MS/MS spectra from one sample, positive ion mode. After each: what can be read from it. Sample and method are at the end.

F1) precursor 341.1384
m/z 69.071: 8; 81.071: 17 = C6H9+; 91.055: 11 = C7H7+; 93.070: 9; 95.086: 11; 100.113: 9; 103.055: 45 = C8H7+; 105.070: 9; 122.037: 7; 123.117: 7; 129.070: 16 = C10H9+; 131.049: 74 = C9H7O+; 135.081: 7; 137.060: 100 = C8H9O2+; 157.065: 12 = C11H9O+; 161.060: 9 = C10H9O2+; 163.076: 37 = C10H11O2+; 173.060: 22; 175.076: 9 = C11H11O2+; 185.060: 9 = C12H9O2+; 187.076: 8 = C12H11O2+; 191.070: 38 = C11H11O3+; 199.076: 8 = C13H11O2+; 217.086: 28 = C13H13O3+; 259.075: 7; 291.102: 21 = C19H15O3+ loss of CH6O2; 323.128: 37 = C20H19O4+ loss of H2O; 341.139: 36 = C20H21O5+ (precursor)
Result: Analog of Cyclovalone (COc1cc(C=C2CCCC(=Cc3ccc(O)c(OC)c3)C2=O)ccc1O); mass difference -26.0157, -C2H2. (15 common, 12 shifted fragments) That gives C20H20O5 ([M+H]+). The link is tentative. CE 27.5.

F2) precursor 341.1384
m/z 81.071: 8 = C6H9+; 91.054: 6 = C7H7+; 105.070: 7 = C8H9+; 119.086: 4 = C9H11+; 122.036: 6; 131.049: 4 = C9H7O+; 133.065: 5 = C9H9O+; 137.060: 100 = C8H9O2+; 161.060: 12 = C10H9O2+; 175.075: 24 = C11H11O2+; 177.055: 5 = C10H9O3+; 187.076: 15 = C12H11O2+; 191.086: 8 = C15H11+; 199.075: 8 = C13H11O2+; 203.086: 7 = C16H11+; 217.086: 5 = C13H13O3+; 219.081: 13 = C16H11O+; 231.081: 7 = C17H11O+; 247.076: 5 = C17H11O2+ loss of C3H10O3; 248.083: 6; 251.107: 13 = C17H15O2+ loss of C3H6O3; 263.106: 5; 279.101: 13 = C18H15O3+ loss of C2H6O2; 291.102: 15 = C19H15O3+ loss of CH6O2; 309.111: 5; 311.127: 16; 323.128: 10 = C20H19O4+ loss of H2O; 341.140: 14 = C20H21O5+ (precursor)
Result: Composition C20H21O5+; not identified further. CE 27.5.

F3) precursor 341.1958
m/z 55.055: 28 = C4H7+; 67.055: 55 = C5H7+; 69.034: 66 = C4H5O+; 69.071: 24 = C5H9+; 71.050: 22 = C4H7O+; 79.055: 55 = C6H7+; 81.034: 60 = C5H5O+; 81.071: 91 = C6H9+; 83.050: 41 = C5H7O+; 91.055: 59 = C7H7+; 93.070: 54 = C7H9+; 95.050: 24 = C6H7O+; 95.086: 90 = C7H11+; 97.029: 25 = C5H5O2+; 97.065: 30 = C6H9O+; 105.070: 58 = C8H9+; 107.086: 35 = C8H11+; 109.065: 25 = C7H9O+; 119.086: 56 = C9H11+; 121.101: 22 = C9H13+; 127.039: 34 = C6H7O3+; 133.101: 31 = C10H13+; 137.060: 24 = C8H9O2+; 151.075: 32 = C9H11O2+; 161.133: 40 = C12H17+; 305.175: 46 = C18H25O4+ loss of 2 H2O; 323.185: 100 = C18H27O5+ loss of H2O; 341.201: 30 = C18H29O6+ (precursor)
Result: Composition C18H29O6+; not identified further. CE 27.5.

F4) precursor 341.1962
m/z 55.055: 28 = C4H7+; 67.055: 47 = C5H7+; 69.034: 48 = C4H5O+; 69.071: 26 = C5H9+; 79.055: 40 = C6H7+; 81.034: 43 = C5H5O+; 81.071: 100 = C6H9+; 83.050: 29 = C5H7O+; 91.055: 39 = C7H7+; 93.071: 60 = C7H9+; 95.050: 21 = C6H7O+; 95.086: 79 = C7H11+; 97.029: 20 = C5H5O2+; 97.065: 22 = C6H9O+; 105.070: 42 = C8H9+; 107.086: 31 = C8H11+; 109.102: 25 = C8H13+; 119.086: 40 = C9H11+; 121.101: 21 = C9H13+; 127.039: 19 = C6H7O3+; 133.101: 26 = C10H13+; 135.117: 19 = C10H15+; 137.060: 25 = C8H9O2+; 151.075: 24 = C9H11O2+; 161.133: 37 = C12H17+; 237.148: 18 = C14H21O3+; 305.175: 39 = C18H25O4+ loss of 2 H2O; 323.185: 65 = C18H27O5+ loss of H2O
Result: Composition C18H29O6+; not identified further. CE 27.5.

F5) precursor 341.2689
m/z 55.055: 19 = C4H7+; 67.055: 29 = C5H7+; 69.034: 27 = C4H5O+; 69.071: 26 = C5H9+; 71.050: 16 = C4H7O+; 79.055: 20 = C6H7+; 81.071: 100 = C6H9+; 91.055: 24 = C7H7+; 93.070: 67 = C7H9+; 95.050: 27 = C6H7O+; 95.086: 85 = C7H11+; 97.029: 16 = C5H5O2+; 105.070: 28 = C8H9+; 107.086: 30 = C8H11+; 109.065: 18 = C7H9O+; 109.102: 35 = C8H13+; 111.081: 34 = C7H11O+; 119.086: 23 = C9H11+; 121.101: 23 = C9H13+; 123.117: 35 = C9H15+; 135.117: 17 = C10H15+; 137.060: 31 = C8H9O2+; 137.133: 57 = C10H17+; 147.117: 20 = C11H15+; 165.128: 17 = C11H17O+; 244.154: 17; 293.248: 15 = C19H33O2+ loss of CH4O2; 305.248: 23 = C20H33O2+ loss of 2 H2O
Result: Likely formula C20H36O4 ([M+H]+, ion C20H37O4+). CE 27.5.

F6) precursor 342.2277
m/z 55.055: 7 = C4H7+; 71.086: 7 = C5H11+; 81.071: 4; 83.050: 6 = C5H7O+; 86.061: 4; 95.086: 3; 96.081: 3; 98.097: 7 = C6H12N+; 99.081: 4; 101.060: 5 = C5H9O2+; 111.044: 4 = C6H7O2+; 116.107: 16 = C6H14NO+; 129.055: 2; 137.060: 5 = C8H9O2+; 138.063: 2; 154.159: 3; 155.070: 3; 173.081: 2; 178.159: 2; 196.170: 9 = C12H22NO+; 214.180: 100 = C12H24NO2+; 215.183: 4; 226.144: 15 = C12H20NO3+; 244.155: 7 = C12H22NO4+ loss of C6H10O; 292.105: 3; 324.132: 2; 324.218: 6 = C18H30NO4+ loss of H2O; 342.228: 8 = C18H32NO5+ (precursor)
Result: Tentative composition C18H32NO5+. CE 27.5.

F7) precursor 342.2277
m/z 55.055: 7 = C4H7+; 71.086: 7 = C5H11+; 81.071: 4; 83.050: 6 = C5H7O+; 86.061: 4; 95.086: 3; 96.081: 3; 98.097: 7 = C6H12N+; 99.081: 4; 101.060: 5 = C5H9O2+; 111.044: 4 = C6H7O2+; 116.107: 16 = C6H14NO+; 129.055: 2; 137.060: 5 = C8H9O2+; 138.063: 2; 154.159: 3; 155.070: 3; 173.081: 2; 178.159: 2; 196.170: 9 = C12H22NO+; 214.180: 100 = C12H24NO2+; 215.183: 4; 226.144: 15 = C12H20NO3+; 244.155: 7 = C12H22NO4+ loss of C6H10O; 292.105: 3; 324.132: 2; 324.218: 6 = C18H30NO4+ loss of H2O; 342.228: 8 = C18H32NO5+ (precursor)
Result: Tentative composition C18H32NO5+. CE 27.5.

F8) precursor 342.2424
m/z 55.055: 8 = C4H7+; 81.070: 18 = C6H9+; 93.070: 20 = C7H9+; 95.086: 28 = C7H11+; 97.102: 7 = C7H13+; 100.879: 7; 105.070: 24 = C8H9+; 107.086: 22 = C8H11+; 109.101: 10 = C8H13+; 111.045: 15 = C6H7O2+; 119.086: 25 = C9H11+; 121.102: 14 = C9H13+; 131.028: 7; 131.085: 7 = C10H11+; 133.101: 13 = C10H13+; 135.117: 15 = C10H15+; 145.101: 13 = C11H13+; 147.117: 12 = C11H15+; 149.133: 10 = C11H17+; 157.101: 10 = C12H13+; 205.124: 9 = C13H17O2+; 245.153: 10; 283.206: 10 = C20H27O+ loss of C2H5NO; 301.216: 100 = C20H29O2+ loss of C2H3N; 304.849: 7; 342.243: 11 = C22H32NO2+ (precursor)
Result: Composition C22H32NO2+; not identified further. CE 27.5.

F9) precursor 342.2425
m/z 67.055: 7 = C5H7+; 81.070: 10 = C6H9+; 83.071: 7; 93.070: 18 = C7H9+; 95.086: 29 = C7H11+; 105.070: 18 = C8H9+; 107.086: 16 = C8H11+; 109.101: 21 = C8H13+; 111.044: 9 = C6H7O2+; 119.086: 23 = C9H11+; 121.101: 13 = C9H13+; 123.117: 7 = C9H15+; 133.101: 15 = C10H13+; 135.118: 13 = C10H15+; 143.086: 8 = C11H11+; 144.935: 6; 145.101: 11 = C11H13+; 147.117: 8 = C11H15+; 159.117: 12 = C12H15+; 171.116: 9 = C13H15+; 173.132: 8; 185.134: 10 = C14H17+; 205.121: 7; 231.136: 9; 241.193: 7; 283.205: 11 = C20H27O+ loss of C2H5NO; 301.216: 100 = C20H29O2+ loss of C2H3N; 342.244: 42 = C22H32NO2+ (precursor)
Result: Composition C22H32NO2+; not identified further. CE 27.5.

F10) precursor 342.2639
m/z 55.055: 47 = C4H7+; 67.055: 24 = C5H7+; 69.071: 28 = C5H9+; 79.055: 36 = C6H7+; 81.071: 27 = C6H9+; 83.086: 31 = C6H11+; 91.055: 14 = C7H7+; 93.070: 27 = C7H9+; 95.050: 9 = C6H7O+; 95.086: 20 = C7H11+; 97.102: 78 = C7H13+; 105.070: 23 = C8H9+; 107.086: 93 = C8H11+; 119.086: 12 = C9H11+; 121.101: 9 = C9H13+; 125.096: 70 = C8H13O+; 133.101: 12 = C10H13+; 135.081: 18 = C9H11O+; 145.101: 18 = C11H13+; 147.117: 11 = C11H15+; 153.091: 16 = C9H13O2+; 163.112: 9 = C11H15O+; 203.128: 100 = C10H19O4+; 257.190: 12 = C18H25O+ loss of CH11NO3; 275.201: 41 = C18H27O2+ loss of CH9NO2; 289.216: 18; 301.216: 11; 307.228: 18 = C19H31O3+ loss of H2O + NH3
Result: Likely formula C19H32O4 ([M+NH4]+, ion C19H36NO4+). CE 27.5.

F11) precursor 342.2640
m/z 55.055: 33 = C4H7+; 57.034: 18 = C3H5O+; 67.055: 79 = C5H7+; 69.071: 44 = C5H9+; 79.055: 69 = C6H7+; 81.071: 100 = C6H9+; 91.055: 72 = C7H7+; 93.070: 90 = C7H9+; 95.050: 19 = C6H7O+; 95.086: 58 = C7H11+; 97.065: 24 = C6H9O+; 105.070: 58 = C8H9+; 107.086: 51 = C8H11+; 109.101: 22 = C8H13+; 117.070: 25 = C9H9+; 119.086: 62 = C9H11+; 121.101: 41 = C9H13+; 131.085: 35 = C10H11+; 133.101: 45 = C10H13+; 135.117: 19 = C10H15+; 145.101: 35 = C11H13+; 147.117: 34 = C11H15+; 159.117: 23 = C12H15+; 161.133: 19 = C12H17+; 181.123: 19 = C11H17O2+; 185.132: 20 = C14H17+; 275.201: 48 = C18H27O2+ loss of CH9NO2; 289.215: 19
Result: Likely formula C19H32O4 ([M+NH4]+, ion C19H36NO4+). CE 27.5.

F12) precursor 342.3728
m/z 56.965: 1; 57.071: 8 = C4H9+; 58.066: 2 = C3H8N+; 62.061: 3 = C2H8NO+; 69.070: 1 = C5H9+; 71.086: 4 = C5H11+; 72.082: 1 = C4H10N+; 81.070: 1 = C6H9+; 85.102: 1 = C6H13+; 95.086: 1 = C7H11+; 105.070: 1; 156.175: 1 = C10H22N+; 174.185: 5 = C10H24NO+; 212.236: 1; 230.248: 4 = C14H32NO+; 271.086: 1; 297.064: 1; 301.215: 1; 320.080: 1; 324.364: 1 = C22H46N+ loss of H2O; 342.373: 100 = C22H48NO+ (precursor)
Result: Likely formula C22H47NO ([M+H]+, ion C22H48NO+). Class: Organonitrogen compounds. CE 27.5.
Possible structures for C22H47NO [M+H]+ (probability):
- CCCCCCCCCCCCN(CCO)CCCCCCCC (in silico) 11%
- none of these 89%

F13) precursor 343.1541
m/z 103.055: 13 = C8H7+; 105.070: 11 = C8H9+; 131.049: 19 = C9H7O+; 137.060: 29 = C8H9O2+; 146.037: 13 = C9H6O2+•; 161.060: 100 = C10H9O2+; 163.076: 52 = C10H11O2+; 175.076: 44 = C11H11O2+; 205.101: 10 = C16H13+; 207.081: 9 = C15H11O+; 222.068: 8; 233.096: 16 = C17H13O+; 235.076: 12; 237.091: 14 = C16H13O2+; 250.063: 8; 250.099: 9; 261.091: 15 = C18H13O2+ loss of C2H10O3; 265.086: 39 = C17H13O3+ loss of C3H10O2; 265.122: 11; 267.102: 9 = C17H15O3+ loss of C3H8O2; 269.081: 9 = C16H13O4+ loss of C4H10O; 278.094: 11 = C18H14O3+•; 293.117: 29 = C19H17O3+ loss of CH6O2; 297.112: 23 = C18H17O4+ loss of C2H6O; 299.128: 23 = C18H19O4+ loss of C2H4O; 311.128: 59 = C19H19O4+ loss of CH4O; 325.144: 16 = C20H21O4+ loss of H2O; 343.154: 59 = C20H23O5+ (precursor)
Result: Composition C20H23O5+; not identified further. CE 27.5.

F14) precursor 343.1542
m/z 81.071: 10 = C6H9+; 103.055: 13 = C8H7+; 105.070: 14 = C8H9+; 131.049: 21 = C9H7O+; 137.060: 35 = C8H9O2+; 146.036: 11 = C9H6O2+•; 151.076: 9 = C9H11O2+; 161.060: 100 = C10H9O2+; 163.076: 54 = C10H11O2+; 175.076: 46 = C11H11O2+; 205.101: 9 = C16H13+; 207.081: 9 = C15H11O+; 233.096: 17 = C17H13O+; 235.076: 12; 237.091: 14 = C16H13O2+; 250.063: 11; 261.091: 13 = C18H13O2+ loss of C2H10O3; 265.086: 38 = C17H13O3+ loss of C3H10O2; 265.122: 11 = C18H17O2+ loss of C2H6O3; 267.102: 11 = C17H15O3+ loss of C3H8O2; 269.081: 12 = C16H13O4+ loss of C4H10O; 278.094: 11 = C18H14O3+•; 293.117: 27 = C19H17O3+ loss of CH6O2; 297.113: 27 = C18H17O4+ loss of C2H6O; 299.128: 19 = C18H19O4+ loss of C2H4O; 311.128: 56 = C19H19O4+ loss of CH4O; 325.143: 19 = C20H21O4+ loss of H2O; 343.154: 57 = C20H23O5+ (precursor)
Result: Composition C20H23O5+; not identified further. CE 27.5.

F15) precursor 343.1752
m/z 55.055: 18 = C4H7+; 67.055: 60 = C5H7+; 71.050: 46 = C4H7O+; 79.055: 61 = C6H7+; 81.071: 100 = C6H9+; 85.066: 49 = C5H9O+; 91.055: 75 = C7H7+; 93.070: 92 = C7H9+; 95.086: 34 = C7H11+; 97.065: 21 = C6H9O+; 99.081: 60 = C6H11O+; 105.070: 48 = C8H9+; 107.086: 30 = C8H11+; 117.070: 19 = C9H9+; 119.086: 95 = C9H11+; 121.101: 32 = C9H13+; 123.081: 24 = C8H11O+; 131.086: 20 = C10H11+; 133.101: 24 = C10H13+; 137.096: 19 = C9H13O+; 143.086: 25 = C11H11+; 161.133: 44 = C12H17+; 175.149: 31 = C13H19+; 185.133: 59 = C14H17+; 203.143: 39 = C14H19O+; 221.154: 51 = C14H21O2+; 239.164: 20 = C14H23O3+; 325.166: 23 = C17H25O6+ loss of H2O
Result: Tentative composition C17H27O7+. CE 27.5.

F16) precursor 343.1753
m/z 57.034: 4; 61.029: 5 = C2H5O2+; 69.034: 16 = C4H5O+; 79.055: 6 = C6H7+; 81.034: 6 = C5H5O+; 81.071: 10 = C6H9+; 83.050: 7 = C5H7O+; 85.029: 35 = C4H5O2+; 91.055: 4; 93.070: 9 = C7H9+; 95.050: 21 = C6H7O+; 97.029: 12 = C5H5O2+; 97.065: 4; 105.070: 8 = C8H9+; 107.086: 11 = C8H11+; 109.029: 4 = C6H5O2+; 109.065: 4 = C7H9O+; 119.086: 6 = C9H11+; 121.102: 14 = C9H13+; 125.060: 15 = C7H9O2+; 127.039: 10 = C6H7O3+; 135.117: 9 = C10H15+; 137.060: 4 = C8H9O2+; 145.050: 9 = C6H9O4+; 145.101: 18 = C11H13+; 163.112: 100 = C11H15O+; 165.128: 4 = C11H17O+; 181.122: 29 = C11H17O2+
Result: Likely formula C17H26O7 ([M+H]+, ion C17H27O7+). CE 27.5.
Possible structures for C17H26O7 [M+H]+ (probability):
- Jasmolone glucoside, CCC=CCC1=C(C)C(OC2OC(CO)C(O)C(O)C2O)CC1=O 13%
- none of these 87%

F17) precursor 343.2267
m/z 55.055: 18 = C4H7+; 67.055: 22 = C5H7+; 71.050: 14 = C4H7O+; 79.055: 20 = C6H7+; 81.071: 28 = C6H9+; 91.055: 22 = C7H7+; 93.070: 64 = C7H9+; 95.050: 42 = C6H7O+; 95.086: 61 = C7H11+; 97.065: 15 = C6H9O+; 105.070: 63 = C8H9+; 107.086: 41 = C8H11+; 109.065: 15 = C7H9O+; 117.070: 21 = C9H9+; 119.086: 22 = C9H11+; 121.065: 15 = C8H9O+; 121.101: 16 = C9H13+; 123.081: 24 = C8H11O+; 130.078: 14 = C10H10+•; 133.101: 16 = C10H13+; 135.081: 18 = C9H11O+; 145.101: 68 = C11H13+; 151.076: 41 = C9H11O2+; 163.112: 48 = C11H15O+; 165.091: 13 = C10H13O2+; 221.154: 27 = C14H21O2+; 325.216: 14 = C22H29O2+ loss of H2O; 343.226: 100 = C22H31O3+ (precursor)
Result: Composition C22H31O3+; not identified further. CE 27.5.

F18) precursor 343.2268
m/z 55.055: 14 = C4H7+; 67.055: 17 = C5H7+; 71.050: 15 = C4H7O+; 79.055: 21 = C6H7+; 81.070: 23 = C6H9+; 91.055: 27 = C7H7+; 93.071: 57 = C7H9+; 95.050: 56 = C6H7O+; 95.086: 62 = C7H11+; 97.065: 15 = C6H9O+; 105.070: 83 = C8H9+; 107.086: 45 = C8H11+; 109.065: 18 = C7H9O+; 117.070: 31 = C9H9+; 119.086: 26 = C9H11+; 121.065: 14 = C8H9O+; 121.102: 16 = C9H13+; 123.081: 24 = C8H11O+; 133.101: 17 = C10H13+; 135.080: 23 = C9H11O+; 135.117: 15 = C10H15+; 145.101: 83 = C11H13+; 151.076: 35 = C9H11O2+; 157.101: 16 = C12H13+; 163.112: 55 = C11H15O+; 221.154: 37 = C14H21O2+; 325.216: 15; 343.227: 100 = C22H31O3+ (precursor)
Result: Composition C22H31O3+; not identified further. CE 27.5.

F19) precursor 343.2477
m/z 55.055: 41 = C4H7+; 67.055: 95 = C5H7+; 69.071: 47 = C5H9+; 71.050: 57 = C4H7O+; 79.055: 85 = C6H7+; 81.071: 85 = C6H9+; 83.050: 25 = C5H7O+; 83.086: 20 = C6H11+; 91.055: 79 = C7H7+; 93.070: 100 = C7H9+; 95.086: 53 = C7H11+; 97.065: 40 = C6H9O+; 97.102: 31 = C7H13+; 105.070: 49 = C8H9+; 107.086: 53 = C8H11+; 109.101: 33 = C8H13+; 117.070: 22 = C9H9+; 119.086: 40 = C9H11+; 121.101: 57 = C9H13+; 125.096: 19 = C8H13O+; 131.086: 36 = C10H11+; 133.101: 33; 139.112: 41 = C9H15O+; 145.101: 24 = C11H13+; 203.128: 24; 217.144: 27; 275.200: 49; 307.227: 23 = C19H31O3+ loss of 2 H2O
Result: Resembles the [M+H]+ spectrum of FA 18:1;O2 (m/z 315.2530); the precursor differs by +CO. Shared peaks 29, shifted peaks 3. Likely C19H34O5, observed as [M+H]+. The formula is firmer than the structure. CE 27.5.

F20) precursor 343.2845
m/z 55.055: 18 = C4H7+; 57.071: 10 = C4H9+; 67.055: 36 = C5H7+; 69.071: 46 = C5H9+; 71.086: 10 = C5H11+; 79.055: 23 = C6H7+; 81.071: 100 = C6H9+; 83.086: 13 = C6H11+; 91.055: 18 = C7H7+; 93.071: 49 = C7H9+; 95.050: 12 = C6H7O+; 95.086: 90 = C7H11+; 105.070: 34 = C8H9+; 107.086: 43 = C8H11+; 109.102: 52 = C8H13+; 119.086: 27 = C9H11+; 121.102: 33 = C9H13+; 123.117: 40 = C9H15+; 133.101: 24 = C10H13+; 135.117: 29 = C10H15+; 137.133: 21 = C10H17+; 145.101: 11 = C11H13+; 147.117: 20 = C11H15+; 149.133: 20 = C11H17+; 163.112: 10 = C11H15O+; 163.148: 10 = C12H19+; 177.164: 18 = C13H21+; 271.242: 10 = C20H31+ loss of H8O4
Result: Likely formula C20H38O4 ([M+H]+, ion C20H39O4+). CE 27.5.

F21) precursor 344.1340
m/z 56.966: 5; 60.045: 3; 61.029: 3; 69.034: 6 = C4H5O+; 70.066: 11 = C4H8N+; 72.081: 3; 81.034: 4; 84.045: 3; 84.081: 5 = C5H10N+; 85.029: 24 = C4H5O2+; 89.039: 4; 91.055: 9 = C7H7+; 97.029: 10 = C5H5O2+; 98.976: 5; 116.071: 4 = C5H10NO2+; 119.049: 32 = C8H7O+; 127.039: 5 = C6H7O3+; 135.044: 6 = C8H7O2+; 136.076: 81 = C8H10NO+; 145.049: 3; 147.044: 6 = C9H7O2+; 163.039: 22 = C9H7O3+; 164.071: 3; 165.055: 10 = C9H9O3+; 182.081: 100 = C9H12NO3+; 237.028: 4; 326.124: 3; 344.131: 3 = C15H22NO8+ (precursor)
Result: Composition C15H22NO8+; not identified further. Class: Carboxylic acids and derivatives. CE 27.5.

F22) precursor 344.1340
m/z 56.966: 10; 57.034: 6 = C3H5O+; 61.029: 5 = C2H5O2+; 69.034: 12 = C4H5O+; 70.066: 9 = C4H8N+; 73.029: 5 = C3H5O2+; 85.029: 16 = C4H5O2+; 87.045: 4 = C4H7O2+; 97.029: 13 = C5H5O2+; 98.061: 14 = C5H8NO+; 98.976: 8; 115.040: 5 = C5H7O3+; 116.986: 7; 119.019: 4; 119.050: 6 = C8H7O+; 127.039: 9 = C6H7O3+; 136.076: 60 = C8H10NO+; 146.996: 5; 147.044: 18 = C9H7O2+; 164.071: 8 = C9H10NO2+; 177.007: 4; 182.081: 100 = C9H12NO3+; 201.008: 4; 205.055: 4; 219.018: 7; 235.029: 5; 237.028: 11; 241.065: 9
Result: Composition C15H22NO8+; not identified further. CE 27.5.
Possible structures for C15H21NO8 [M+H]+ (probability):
- beta-Glucopyranosyl-O-tyrosine, NC(Cc1ccc(OC2OC(CO)C(O)C(O)C2O)cc1)C(=O)O 23%
- none of these 77%

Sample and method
Study organism: Solidago canadensis
MS platform: Q Exactive
Dataset: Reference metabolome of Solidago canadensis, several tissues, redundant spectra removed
